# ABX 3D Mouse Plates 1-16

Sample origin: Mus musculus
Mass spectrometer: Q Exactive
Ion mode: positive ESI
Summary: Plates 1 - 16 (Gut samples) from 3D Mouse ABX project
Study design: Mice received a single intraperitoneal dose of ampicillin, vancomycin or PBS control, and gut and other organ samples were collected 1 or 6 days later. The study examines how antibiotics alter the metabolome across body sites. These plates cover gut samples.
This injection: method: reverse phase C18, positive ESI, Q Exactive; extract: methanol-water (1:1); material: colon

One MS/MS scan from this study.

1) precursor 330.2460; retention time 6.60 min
69.0702 ... 33.1 C5H9+
76.0396 ... 37.0 C2H6NO2+
81.0702 ... 29.7 C6H9+
83.0855 ... 26.6 C6H11+
87.0265 ... 32.4 C4H7S+
95.0854 ... 50.0 C7H11+
97.1014 ... 16.0 C7H13+
226.2535 ... 49.4 C15H32N+
284.2401 ... 25.5 C17H34NS+ (loss of CH2O2)
330.2467 ... 100.0 precursor

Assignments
1 (330.2460): Ion C18H36NO2S+, likely [M+H]+ of C18H35NO2S; structure open. Likely class: Carboxylic acids and derivatives.
Possible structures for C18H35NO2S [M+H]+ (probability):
  CCCCCCCCCCCCCCC1NC(C(=O)O)CS1 (in silico): 0.21
  none of these: 0.79
